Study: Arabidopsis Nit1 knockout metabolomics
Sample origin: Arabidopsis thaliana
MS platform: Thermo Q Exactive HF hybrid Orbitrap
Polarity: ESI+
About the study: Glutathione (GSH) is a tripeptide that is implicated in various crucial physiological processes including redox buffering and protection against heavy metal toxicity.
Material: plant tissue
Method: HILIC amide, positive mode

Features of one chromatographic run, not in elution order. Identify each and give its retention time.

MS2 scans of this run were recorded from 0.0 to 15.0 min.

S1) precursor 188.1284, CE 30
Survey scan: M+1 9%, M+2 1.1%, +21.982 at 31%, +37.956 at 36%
83.0855	8	C6H11+
97.1013	19	C7H13+ (C2H5NO3 lost)
107.0857	23	C8H11+ (CH7NO3 lost)
124.1123	14	C8H14N+ (CH2O2 + H2O lost)
125.0963	25	C8H13O+ (CH5NO2 lost)
135.0806	16	C9H11O+ (2 H2O + NH3 lost)
142.1229	18	C8H16NO+ (CH2O2 lost)
152.1073	5	C9H14NO+ (2 H2O lost)
153.0913	16	C9H13O2+ (H2O + NH3 lost)
170.1178	100	C9H16NO2+ (H2O lost)
Interpretation: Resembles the [M+H]+ spectrum of Azelaic acid (O=C(O)CCCCCCCC(=O)O, m/z 189.1121); the precursor differs by +HN -O. So [M+H]+ of C9H17NO3. Likely change: O replaced by NH (such as acid to amide). Treat the relationship as a lead only. Observed at 35 s.

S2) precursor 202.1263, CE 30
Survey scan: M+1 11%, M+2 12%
65.0059	9
79.0543	7	C6H7+
82.0652	6	C5H8N+
93.0701	16	C7H9+
96.0810	6	C6H10N+
121.1014	9	C9H13+ (CH7NOS lost)
138.1278	35	C9H16N+ (CH4OS lost)
178.9599	2
184.1328	3
202.1264	100	C10H20NOS+ (precursor)
Interpretation: Putatively 9-methanesulfinylnonanenitrile (C10H19NOS, [M+H]+): CS(=O)CCCCCCCCC#N. Compound class: Organosulfur compounds > Sulfoxides. Observed at 17 s.

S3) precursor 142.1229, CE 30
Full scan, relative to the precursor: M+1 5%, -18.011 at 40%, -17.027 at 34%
70.0653	100	C4H8N+ (C4H8O lost)
90.9474	21
95.8686	21
96.0530	28
97.1014	35	C7H13+ (CH3NO lost)
142.1229	43	C8H16NO+ (precursor)
Interpretation: Ion formula C8H16NO+; adduct and structure open. Confidence 0.97. Observed at 30 s.

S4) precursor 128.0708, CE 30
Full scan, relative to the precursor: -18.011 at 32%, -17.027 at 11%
54.9958	16
82.0654	51	C5H8N+ (CH2O2 lost)
100.0759	21	C5H10NO+ (CO lost)
120.0933	12
128.0708	100	C6H10NO2+ (precursor)
Interpretation: Ion formula C6H10NO2+; adduct and structure open. Class: Carboxylic acids and derivatives. Confidence 0.98. Observed at 24 s.
Chance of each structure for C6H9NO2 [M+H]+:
3,5-dimethyl-2,3-dihydro-1,4-oxazin-6-one, CC1=NC(C)COC1=O, p=0.28
2-azabicyclo[3.1.0]hexan-1-yl formate, O=COC12CC1CCN2, p=0.04
other, p=0.68

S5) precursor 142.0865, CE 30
70.0655	51	C4H8N+ (C3H4O2 lost)
96.0529	14
96.0813	18	C6H10N+ (CH2O2 lost)
97.1013	21
102.9673	14
142.0868	100	C7H12NO2+ (precursor)
Interpretation: Ion formula C7H12NO2+; adduct and structure open. Confidence 0.98. Observed at 11 s.
Chance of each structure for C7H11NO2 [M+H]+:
1-(1-hydroxypyrrolidin-2-yl)prop-2-en-1-one, C=CC(=O)C1CCCN1O, p=0.05
1-pyrrolidin-2-ylpropane-1,2-dione, CC(=O)C(=O)C1CCCN1, p=0.03
3-hydroxy-1-[(2S)-pyrrolidin-2-yl]prop-2-en-1-one, O=C(C=CO)C1CCCN1, p=0.03
other, p=0.89

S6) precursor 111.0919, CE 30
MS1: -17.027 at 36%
68.0497	2	C4H6N+ (C2H5N lost)
70.0654	12	C4H8N+ (C2H3N lost)
75.0390	1
83.0605	2	C4H7N2+ (C2H4 lost)
84.0810	1	C5H10N+ (HCN lost)
95.9160	1
96.0682	2
111.0919	100	C6H11N2+ (precursor)
Interpretation: Ion formula C6H11N2+; adduct and structure open. Confidence 1.00. Observed at 12 s.

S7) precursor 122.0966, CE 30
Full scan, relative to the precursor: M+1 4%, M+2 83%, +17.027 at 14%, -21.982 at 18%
56.9661	1
78.0127	1
79.0543	1	C6H7+ (C2H5N lost)
122.0966	100	C8H12N+ (precursor)
Interpretation: Ion formula C8H12N+; adduct and structure open. Confidence 0.92. Observed at 40 s.

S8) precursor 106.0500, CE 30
60.0447	100	C2H6NO+ (CH2O2 lost)
64.9275	51
88.0394	16	C3H6NO2+ (H2O lost)
106.0501	3	C3H8NO3+ (precursor)
Interpretation: Ion C3H8NO3+, likely [M+H]+ of C3H7NO3; structure open. Class: Carboxylic acids and derivatives. Confidence 0.98. Observed at 15 s.
Chance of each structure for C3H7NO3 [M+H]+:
SERINE, NC(CO)C(=O)O, p=0.41
other, p=0.59

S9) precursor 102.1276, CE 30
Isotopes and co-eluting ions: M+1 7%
56.0498	2
58.0655	8	C3H8N+ (C3H8 lost)
72.0809	3	C4H10N+ (C2H6 lost)
74.0966	17	C4H12N+ (C2H4 lost)
102.1279	100	C6H16N+ (precursor)
Interpretation: Ion C6H16N+, likely [M+H]+ of C6H15N; structure open. Class: Organonitrogen compounds. Confidence 0.92. Observed at 1 s.
Chance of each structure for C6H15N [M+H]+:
Triethylamine, CCN(CC)CC, p=0.45
other, p=0.55

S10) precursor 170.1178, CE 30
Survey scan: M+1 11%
55.0546	32	C4H7+
79.0544	27	C6H7+ (C3H9NO2 lost)
83.0856	61	C6H11+ (C3H5NO2 lost)
97.1013	99	C7H13+ (C2H3NO2 lost)
107.0857	83	C8H11+ (CH5NO2 lost)
124.1123	41	C8H14N+ (CH2O2 lost)
125.0963	100	C8H13O+ (CH3NO lost)
135.0806	43	C9H11O+ (H2O + NH3 lost)
142.1228	49	C8H16NO+ (CO lost)
170.1176	81	C9H16NO2+ (precursor)
Interpretation: Ion formula C9H16NO2+; adduct and structure open. Confidence 1.00. Observed at 8 s.

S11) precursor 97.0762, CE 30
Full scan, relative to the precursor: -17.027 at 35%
56.0500	3	C3H6N+ (C2H3N lost)
69.0449	8	C3H5N2+ (C2H4 lost)
80.0130	2
82.0528	3
97.0762	100	C5H9N2+ (precursor)
Interpretation: Ion formula C5H9N2+; adduct and structure open. Confidence 1.00. Observed at 26 s.

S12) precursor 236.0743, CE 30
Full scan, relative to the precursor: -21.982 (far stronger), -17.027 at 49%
55.9603	6
62.9387	6
108.0027	8
141.0008	14	C6H5O2S+ (C6H9N lost)
219.0474	100	C12H11O2S+ (NH3 lost)
Interpretation: Ion formula C12H14NO2S+; adduct and structure open. Confidence 1.00. Observed at 17 s.

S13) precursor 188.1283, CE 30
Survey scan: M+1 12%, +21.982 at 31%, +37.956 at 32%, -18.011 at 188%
79.0544	7	C6H7+
83.0857	8	C6H11+
97.1014	20	C7H13+ (C2H5NO3 lost)
107.0857	21	C8H11+ (CH7NO3 lost)
124.1124	14	C8H14N+ (CH2O2 + H2O lost)
125.0963	29	C8H13O+ (CH5NO2 lost)
135.0807	18	C9H11O+ (2 H2O + NH3 lost)
142.1229	20	C8H16NO+ (CH2O2 lost)
153.0913	17	C9H13O2+ (H2O + NH3 lost)
170.1178	100	C9H16NO2+ (H2O lost)
Interpretation: Ion C9H18NO3+, likely [M+H]+ of C9H17NO3; structure open. Class: Fatty Acyls. Confidence 0.98. Observed at 4 s.
Chance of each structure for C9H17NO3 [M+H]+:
9-amino-9-oxononanoic acid, NC(=O)CCCCCCCC(=O)O, p=0.35
8-amino-7-oxononanoic acid, CC(N)C(=O)CCCCCC(=O)O, p=0.07
8-amino-2-methyl-8-oxooctanoic acid, CC(CCCCCC(N)=O)C(=O)O, p=0.05
other, p=0.53

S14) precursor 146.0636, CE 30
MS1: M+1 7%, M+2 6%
55.0546	68	C4H7+ (C2H5NOS lost)
61.0109	62	C2H5S+ (C4H7NO lost)
65.0059	12	CH5OS+ (C5H7N lost)
81.0336	18	C5H5O+ (CH7NS lost)
82.0653	56	C5H8N+ (CH4OS lost)
87.0265	48	C4H7S+ (C2H5NO lost)
98.0602	51	C5H8NO+ (CH4S lost)
101.0421	51	C5H9S+ (CH3NO lost)
129.0370	11	C6H9OS+ (NH3 lost)
146.0636	100	C6H12NOS+ (precursor)
Interpretation: Ion formula C6H12NOS+; adduct and structure open. Class: Sulfoxides. Confidence 1.00. Observed at 14 s.
